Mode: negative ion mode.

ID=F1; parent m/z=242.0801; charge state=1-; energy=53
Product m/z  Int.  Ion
78.9594  100  O3P- loss of C7H17NO3
168.0439  5  C4H11NO4P- loss of C3H6O2
242.0806  7  precursor
Call: C7H17NO6P-; most likely C7H18NO6P as [M-H]-. No structure assigned. Likely class: Organic phosphoric acids and derivatives. Estimated probability 1.00. Retention 804 s.
Possible structures for C7H18NO6P [M-H]- (probability): 0.30 CN(C)CCOP(=O)(O)OCC(O)CO; 0.70 not listed

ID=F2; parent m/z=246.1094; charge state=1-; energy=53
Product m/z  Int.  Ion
61.9883  100
73.0409  6  C2H5N2O- loss of C7H11NO4
91.9909  4
Call: Ion formula C9H16N3O5-; adduct and structure open. Estimated probability 0.98. Retention 792 s.

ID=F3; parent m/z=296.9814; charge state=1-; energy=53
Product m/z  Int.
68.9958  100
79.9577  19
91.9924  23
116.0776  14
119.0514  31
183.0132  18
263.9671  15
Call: Ion formula C5H4F6NaO6-; adduct and structure open. This ion alone may not settle the call. Estimated probability 0.90. Retention 1802 s.

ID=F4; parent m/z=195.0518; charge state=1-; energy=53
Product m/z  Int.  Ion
59.0138  54  C2H3O2- loss of C4H8O5
68.0865  17
71.0139  24  C3H3O2- loss of C3H8O5
72.9930  24  C2HO3- loss of C4H10O4
75.0089  100  C2H3O3- loss of C4H8O4
152.8031  20
195.0517  58  precursor
Call: Ion formula C6H11O7-; adduct and structure open. Estimated probability 0.92. Retention 724 s.

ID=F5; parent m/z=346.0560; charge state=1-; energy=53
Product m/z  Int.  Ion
78.9594  100  O3P- metaphosphate
96.9706  6  H2O4P- dihydrogen phosphate
107.0376  7
134.0486  9
346.0564  7  precursor
Call: Putatively adenosine 5'-monophosphate (C10H14N5O7P, [M-H]-): Nc1ncnc2c1ncn2C1OC(COP(=O)(O)O)C(O)C1O. Compound class: Nucleosides, nucleotides, and analogues > Purine nucleotides. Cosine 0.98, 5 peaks. Retention 695 s.

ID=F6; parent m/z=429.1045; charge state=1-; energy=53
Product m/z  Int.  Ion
78.9595  100  O3P-
91.9930  3
140.0130  7
152.9970  3
214.0490  5  C5H13NO6P-
Call: Ion formula C10H27N2O12P2-; adduct and structure open. Estimated probability 0.97. Retention 762 s.
Possible structures for C5H14NO6P [2M-H]- (probability): 0.30 glycerol-3-phosphoethanolamine, NCCOP(=O)(O)OCC(O)CO; 0.70 not listed

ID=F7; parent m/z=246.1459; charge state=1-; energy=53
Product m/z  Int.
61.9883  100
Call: Ion formula C10H20N3O4-; adduct and structure open. Estimated probability 0.96. Retention 1103 s.

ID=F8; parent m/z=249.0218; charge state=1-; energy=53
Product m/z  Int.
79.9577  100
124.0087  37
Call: Ion formula C4H13N2O6S2-; adduct and structure open. Likely class: Organic sulfonic acids and derivatives. Estimated probability 0.95. Retention 657 s.

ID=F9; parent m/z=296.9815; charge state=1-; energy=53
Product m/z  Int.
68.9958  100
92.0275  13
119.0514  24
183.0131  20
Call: Ion formula C5H4F6NaO6-; adduct and structure open. This ion alone may not settle the call. Estimated probability 0.96. Retention 1828 s.

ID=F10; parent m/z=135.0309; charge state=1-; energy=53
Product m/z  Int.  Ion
65.0145  40  C3HN2- loss of C2H2N2O
66.0098  19
66.0698  8
72.9934  11
75.0089  46
89.0252  22
92.0262  100  C4H2N3- loss of HNCO
135.0323  89  precursor
Call: Ion formula C5H3N4O-; adduct and structure open. Estimated probability 1.00. Retention 740 s.

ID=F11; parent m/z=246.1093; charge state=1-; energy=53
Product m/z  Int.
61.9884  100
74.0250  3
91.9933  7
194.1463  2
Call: Ion formula C9H16N3O5-; adduct and structure open. Estimated probability 0.99. Retention 766 s.

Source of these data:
Organism: Mus musculus
Mass spectrometer: Thermo Q Exactive Orbitrap
Dose: 3 µg per mouse
Time: 4 h after injection
Treatment: intracerebroventricular leptin
Material: duodenum intestinal content
Sample: treatment group: Leptin; chromatography: HILIC; Merck SeQuant ZIC-HILIC (150 x 2.1 mm, 5 µm)
Study: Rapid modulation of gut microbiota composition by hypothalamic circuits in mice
